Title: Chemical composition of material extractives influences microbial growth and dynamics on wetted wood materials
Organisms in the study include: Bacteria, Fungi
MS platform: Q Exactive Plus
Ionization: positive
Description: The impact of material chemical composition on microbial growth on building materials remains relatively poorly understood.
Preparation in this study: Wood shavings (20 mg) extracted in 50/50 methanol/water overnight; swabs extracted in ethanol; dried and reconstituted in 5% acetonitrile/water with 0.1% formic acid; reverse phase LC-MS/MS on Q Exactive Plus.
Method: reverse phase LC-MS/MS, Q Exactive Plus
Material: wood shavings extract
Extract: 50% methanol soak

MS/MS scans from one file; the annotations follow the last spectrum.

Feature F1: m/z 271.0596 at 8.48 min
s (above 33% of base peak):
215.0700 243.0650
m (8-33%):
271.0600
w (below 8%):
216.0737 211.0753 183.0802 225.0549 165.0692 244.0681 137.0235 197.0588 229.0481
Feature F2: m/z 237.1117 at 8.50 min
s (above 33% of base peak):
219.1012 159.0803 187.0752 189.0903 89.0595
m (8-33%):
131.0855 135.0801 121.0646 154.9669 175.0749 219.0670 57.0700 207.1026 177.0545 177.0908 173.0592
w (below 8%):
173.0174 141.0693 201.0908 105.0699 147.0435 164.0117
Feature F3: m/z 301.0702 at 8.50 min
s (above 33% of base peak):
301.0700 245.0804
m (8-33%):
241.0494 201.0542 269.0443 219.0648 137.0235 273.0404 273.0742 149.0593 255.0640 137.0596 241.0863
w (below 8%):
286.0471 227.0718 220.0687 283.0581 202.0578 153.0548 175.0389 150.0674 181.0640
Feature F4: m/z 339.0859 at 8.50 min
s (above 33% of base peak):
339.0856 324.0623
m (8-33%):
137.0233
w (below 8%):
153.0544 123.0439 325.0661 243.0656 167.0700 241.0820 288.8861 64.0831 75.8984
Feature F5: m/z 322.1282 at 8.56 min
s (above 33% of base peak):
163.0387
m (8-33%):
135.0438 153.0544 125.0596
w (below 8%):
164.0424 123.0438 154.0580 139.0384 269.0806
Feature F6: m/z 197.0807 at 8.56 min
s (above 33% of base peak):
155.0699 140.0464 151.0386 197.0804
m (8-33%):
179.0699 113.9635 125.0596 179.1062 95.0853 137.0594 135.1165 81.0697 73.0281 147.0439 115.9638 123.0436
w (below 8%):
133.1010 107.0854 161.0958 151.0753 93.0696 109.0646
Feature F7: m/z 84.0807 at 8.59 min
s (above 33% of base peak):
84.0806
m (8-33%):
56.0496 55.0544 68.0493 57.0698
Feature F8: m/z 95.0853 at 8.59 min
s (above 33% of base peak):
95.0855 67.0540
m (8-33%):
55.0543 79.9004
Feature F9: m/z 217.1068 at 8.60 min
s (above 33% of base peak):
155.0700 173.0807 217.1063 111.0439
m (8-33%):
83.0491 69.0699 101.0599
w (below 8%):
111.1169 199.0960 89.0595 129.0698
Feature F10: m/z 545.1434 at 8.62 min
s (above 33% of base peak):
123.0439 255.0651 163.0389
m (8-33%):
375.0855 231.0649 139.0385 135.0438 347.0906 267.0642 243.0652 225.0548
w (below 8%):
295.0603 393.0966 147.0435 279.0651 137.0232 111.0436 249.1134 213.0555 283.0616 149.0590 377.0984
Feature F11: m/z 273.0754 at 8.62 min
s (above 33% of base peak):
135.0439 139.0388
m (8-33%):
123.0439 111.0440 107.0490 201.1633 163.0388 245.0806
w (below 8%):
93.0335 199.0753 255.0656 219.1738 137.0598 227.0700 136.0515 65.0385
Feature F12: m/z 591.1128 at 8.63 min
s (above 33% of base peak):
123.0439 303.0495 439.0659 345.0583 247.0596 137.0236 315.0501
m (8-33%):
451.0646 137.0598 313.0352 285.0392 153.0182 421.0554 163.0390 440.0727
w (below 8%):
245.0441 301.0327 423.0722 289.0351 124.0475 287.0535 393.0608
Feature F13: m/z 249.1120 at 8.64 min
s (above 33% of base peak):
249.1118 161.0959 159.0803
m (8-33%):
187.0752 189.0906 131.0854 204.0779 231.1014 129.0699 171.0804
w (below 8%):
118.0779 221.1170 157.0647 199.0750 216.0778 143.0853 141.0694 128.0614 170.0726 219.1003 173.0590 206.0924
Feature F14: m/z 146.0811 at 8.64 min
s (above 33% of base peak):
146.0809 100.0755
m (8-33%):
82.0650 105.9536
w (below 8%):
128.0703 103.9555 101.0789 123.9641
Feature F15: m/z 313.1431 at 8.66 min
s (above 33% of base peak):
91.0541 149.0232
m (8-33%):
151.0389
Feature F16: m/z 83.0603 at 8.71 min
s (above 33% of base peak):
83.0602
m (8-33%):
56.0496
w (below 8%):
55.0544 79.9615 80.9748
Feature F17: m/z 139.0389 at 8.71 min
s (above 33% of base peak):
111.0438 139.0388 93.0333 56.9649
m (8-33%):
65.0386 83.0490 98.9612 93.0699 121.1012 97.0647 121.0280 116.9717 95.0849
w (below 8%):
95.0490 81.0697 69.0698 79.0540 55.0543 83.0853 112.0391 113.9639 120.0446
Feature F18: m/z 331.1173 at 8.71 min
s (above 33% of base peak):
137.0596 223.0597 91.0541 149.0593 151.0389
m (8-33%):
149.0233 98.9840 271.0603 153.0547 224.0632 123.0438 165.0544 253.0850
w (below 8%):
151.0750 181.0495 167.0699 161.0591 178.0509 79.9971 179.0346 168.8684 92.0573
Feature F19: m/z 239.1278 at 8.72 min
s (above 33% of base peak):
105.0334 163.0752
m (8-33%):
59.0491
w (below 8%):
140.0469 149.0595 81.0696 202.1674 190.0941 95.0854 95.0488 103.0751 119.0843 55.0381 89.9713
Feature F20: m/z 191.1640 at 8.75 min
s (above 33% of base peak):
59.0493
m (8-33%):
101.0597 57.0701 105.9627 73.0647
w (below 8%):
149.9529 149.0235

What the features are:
F1 (271.0596): Composition C15H11O5+; not identified further.
Assigned peaks: 271.0600 precursor | 243.0650 C14H11O4+ (loss of CO) | 225.0549 C14H9O3+ (loss of CH2O2) | 215.0700 C13H11O3+ (loss of C2O2) | 183.0802 C13H11O+ (loss of C2O4) | 165.0692 C13H9+
F2 (237.1117): Ion C13H17O4+, likely [M+H]+ of C13H16O4; structure open.
Assigned peaks: 219.1012 C13H15O3+ (loss of H2O) | 201.0908 C13H13O2+ (loss of 2 H2O) | 189.0903 C12H13O2+ (loss of CH4O2) | 187.0752 C12H11O2+ (loss of CH6O2) | 177.0908 C11H13O2+ (loss of C2H4O2) | 177.0545 C10H9O3+ (loss of C3H8O) | 175.0749 C11H11O2+ (loss of C2H6O2) | 173.0592 C11H9O2+ (loss of C2H8O2) | 159.0803 C11H11O+ (loss of C2H6O3) | 147.0435 C9H7O2+ (loss of C4H10O2) | 141.0693 C11H9+ (loss of C2H8O4) | 135.0801 C9H11O+ | 131.0855 C10H11+ | 121.0646 C8H9O+ | 105.0699 C8H9+ | 89.0595 C4H9O2+ | 57.0700 C4H9+
F3 (301.0702): Composition C16H13O6+; not identified further.
Assigned peaks: 301.0700 precursor | 286.0471 C15H10O6+• | 269.0443 C15H9O5+ (loss of CH4O) | 255.0640 C15H11O4+ (loss of CH2O2) | 245.0804 C14H13O4+ (loss of C2O2) | 241.0494 C14H9O4+ (loss of C2H4O2) | 219.0648 C12H11O4+ (loss of C4H2O2) | 201.0542 C12H9O3+ | 181.0640 C13H9O+ | 175.0389 C10H7O3+ | 153.0548 C8H9O3+ | 149.0593 C9H9O2+ | 137.0596 C8H9O2+ | 137.0235 C7H5O3+
F4 (339.0859): Ion C19H15O6+, likely [M+H]+ of C19H14O6; structure open.
Assigned peaks: 339.0856 precursor | 324.0623 C18H12O6+• | 243.0656 C14H11O4+ (loss of C5H4O2) | 153.0544 C8H9O3+ | 137.0233 C7H5O3+ | 123.0439 C7H7O2+
F5 (322.1282): Composition C16H20NO6+; not identified further.
Assigned peaks: 163.0387 C9H7O3+ | 153.0544 C8H9O3+ | 135.0438 C8H7O2+ | 125.0596 C7H9O2+ | 123.0438 C7H7O2+
F6 (197.0807): Composition C10H13O4+; not identified further.
Assigned peaks: 197.0804 precursor | 179.0699 C10H11O3+ (loss of H2O) | 155.0699 C8H11O3+ (loss of C2H2O) | 151.0753 C9H11O2+ (loss of CH2O2) | 151.0386 C8H7O3+ (loss of C2H6O) | 147.0439 C9H7O2+ (loss of CH6O2) | 140.0464 C7H8O3+• | 137.0594 C8H9O2+ (loss of C2H4O2) | 125.0596 C7H9O2+ (loss of C3H4O2) | 123.0436 C7H7O2+ (loss of C3H6O2) | 109.0646 C7H9O+ (loss of C3H4O3) | 107.0854 C8H11+ (loss of C2H2O4) | 95.0853 C7H11+ | 93.0696 C7H9+ | 81.0697 C6H9+ | 73.0281 C3H5O2+
F7 (84.0807): Ion C5H10N+, likely [M+H]+ of C5H9N; structure open.
Chance of each structure for C5H9N [M+H]+: Pentanenitrile, CCCCC#N (0.22) | Isovaleronitrile, CC(C)CC#N (0.11) | 2-ethyl-3-methyl-2H-azirine, CCC1N=C1C (0.09) | something else (0.58)
Assigned peaks: 84.0806 precursor | 68.0493 C4H6N+ (loss of CH4) | 57.0698 C4H9+ (loss of HCN) | 56.0496 C3H6N+ (loss of C2H4) | 55.0544 C4H7+ (loss of CH3N)
F8 (95.0853): Composition C7H11+; not identified further. May be an in-source fragment.
Assigned peaks: 95.0855 precursor | 67.0540 C5H7+ (loss of C2H4) | 55.0543 C4H7+ (loss of C3H4)
F9 (217.1068): Composition C10H17O5+; not identified further.
Assigned peaks: 217.1063 precursor | 199.0960 C10H15O4+ (loss of H2O) | 173.0807 C8H13O4+ (loss of C2H4O) | 155.0700 C8H11O3+ (loss of C2H6O2) | 111.1169 C8H15+ | 111.0439 C6H7O2+ | 101.0599 C5H9O2+ | 89.0595 C4H9O2+ | 83.0491 C5H7O+ | 69.0699 C5H9+
F10 (545.1434): Composition C30H25O10+; not identified further.
Assigned peaks: 393.0966 C22H17O7+ | 375.0855 C22H15O6+ | 347.0906 C21H15O5+ | 295.0603 C17H11O5+ | 267.0642 C16H11O4+ | 255.0651 C15H11O4+ | 243.0652 C14H11O4+ | 231.0649 C13H11O4+ | 225.0548 C14H9O3+ | 163.0389 C9H7O3+ | 147.0435 C9H7O2+ | 139.0385 C7H7O3+ | 135.0438 C8H7O2+ | 123.0439 C7H7O2+
F11 (273.0754): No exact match. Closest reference: Dihydrodaidzein, O=C1c2ccc(O)cc2OCC1c1ccc(O)cc1 ([M+H]+ 257.0808), shifted by +15.9949 (+O). Likely C15H12O5, observed as [M+H]+. The link is tentative.
Assigned peaks: 255.0656 C15H11O4+ (loss of H2O) | 245.0806 C14H13O4+ (loss of CO) | 227.0700 C14H11O3+ (loss of CH2O2) | 199.0753 C13H11O2+ (loss of C2H2O3) | 163.0388 C9H7O3+ | 139.0388 C7H7O3+ | 137.0598 C8H9O2+ | 135.0439 C8H7O2+ | 123.0439 C7H7O2+ | 111.0440 C6H7O2+ | 107.0490 C7H7O+ | 93.0335 C6H5O+
F12 (591.1128): Ion C30H23O13+, likely [M+H]+ of C30H22O13; structure open.
Assigned peaks: 451.0646 C23H15O10+ | 439.0659 C22H15O10+ | 423.0722 C22H15O9+ | 421.0554 C22H13O9+ | 393.0608 C21H13O8+ | 315.0501 C16H11O7+ | 313.0352 C16H9O7+ | 303.0495 C15H11O7+ | 289.0351 C14H9O7+ | 285.0392 C15H9O6+ | 247.0596 C13H11O5+ | 245.0441 C13H9O5+ | 163.0390 C9H7O3+ | 153.0182 C7H5O4+ | 137.0598 C8H9O2+ | 137.0236 C7H5O3+ | 123.0439 C7H7O2+
F13 (249.1120): Composition C14H17O4+; not identified further.
Assigned peaks: 249.1118 precursor | 231.1014 C14H15O3+ (loss of H2O) | 221.1170 C13H17O3+ (loss of CO) | 216.0778 C13H12O3+• | 204.0779 C12H12O3+• | 199.0750 C13H11O2+ (loss of CH6O2) | 189.0906 C12H13O2+ (loss of C2H4O2) | 187.0752 C12H11O2+ (loss of C2H6O2) | 173.0590 C11H9O2+ (loss of C3H8O2) | 171.0804 C12H11O+ (loss of C2H6O3) | 161.0959 C11H13O+ (loss of C3H4O3) | 159.0803 C11H11O+ (loss of C3H6O3) | 157.0647 C11H9O+ (loss of C3H8O3) | 143.0853 C11H11+ | 141.0694 C11H9+ | 131.0854 C10H11+ | 129.0699 C10H9+ | 118.0779 C9H10+•
F14 (146.0811): Ion C6H12NO3+, likely [M+H]+ of C6H11NO3; structure open. Likely class: Carboxylic acids and derivatives.
Assigned peaks: 146.0809 precursor | 128.0703 C6H10NO2+ (loss of H2O) | 100.0755 C5H10NO+ (loss of CH2O2) | 82.0650 C5H8N+ (loss of CH2O2 + H2O)
F15 (313.1431): Benzyl butyl phthalate, CCCCOC(=O)c1ccccc1C(=O)OCc1ccccc1 or a close isomer (C19H20O4, [M+H]+). Likely class: Benzene and substituted derivatives.
Chance of each structure for C19H20O4 [M+H]+: Benzyl butyl phthalate, CCCCOC(=O)c1ccccc1C(=O)OCc1ccccc1 (0.48) | something else (0.52)
Assigned peaks: 151.0389 C8H7O3+ | 149.0232 C8H5O3+ | 91.0541 C7H7+
F16 (83.0603): Ion C4H7N2+, likely [M+H]+ of C4H6N2; structure open.
Chance of each structure for C4H6N2 [M+H]+: 1-Methylimidazole, Cn1ccnc1 (0.34) | 4-methylimidazole, Cc1cnc[nH]1 (0.14) | Fomepizole, Cc1cn[nH]c1 (0.06) | 2-Methylimidazole, Cc1ncc[nH]1 (0.06) | something else (0.40)
Assigned peaks: 83.0602 precursor | 56.0496 C3H6N+ (loss of HCN)
F17 (139.0389): Composition C7H7O3+; not identified further.
Assigned peaks: 139.0388 precursor | 121.0280 C7H5O2+ (loss of H2O) | 111.0438 C6H7O2+ (loss of CO) | 95.0490 C6H7O+ (loss of CO2) | 93.0333 C6H5O+ (loss of CH2O2) | 83.0490 C5H7O+ (loss of C2O2) | 65.0386 C5H5+ (loss of C2H2O3)
F18 (331.1173): Ion C18H19O6+, likely [M+H]+ of C18H18O6; structure open.
Assigned peaks: 271.0603 C15H11O5+ (loss of C3H8O) | 253.0850 C16H13O3+ (loss of C2H6O3) | 223.0597 C11H11O5+ | 181.0495 C9H9O4+ | 179.0346 C9H7O4+ | 167.0699 C9H11O3+ | 165.0544 C9H9O3+ | 161.0591 C10H9O2+ | 153.0547 C8H9O3+ | 151.0750 C9H11O2+ | 151.0389 C8H7O3+ | 149.0593 C9H9O2+ | 149.0233 C8H5O3+ | 137.0596 C8H9O2+ | 123.0438 C7H7O2+ | 91.0541 C7H7+
F19 (239.1278): Ion C13H19O4+, likely [M+H]+ of C13H18O4; structure open. Likely class: Benzene and substituted derivatives.
Assigned peaks: 163.0752 C10H11O2+ (loss of C3H8O2) | 149.0595 C9H9O2+ (loss of C4H10O2) | 105.0334 C7H5O+ | 95.0854 C7H11+ | 95.0488 C6H7O+ | 81.0696 C6H9+ | 59.0491 C3H7O+
F20 (191.1640): Ion C10H23O3+, likely [M+H]+ of C10H22O3; structure open.
Chance of each structure for C10H22O3 [M+H]+: 1-(1-butoxypropan-2-yloxy)propan-2-ol, CCCCOCC(C)OCC(C)O (0.17) | 3-(3-butoxypropoxy)propan-1-ol, CCCCOCCCOCCCO (in silico) (0.03) | something else (0.80)
Assigned peaks: 101.0597 C5H9O2+ (loss of C5H14O) | 73.0647 C4H9O+ | 59.0493 C3H7O+ | 57.0701 C4H9+
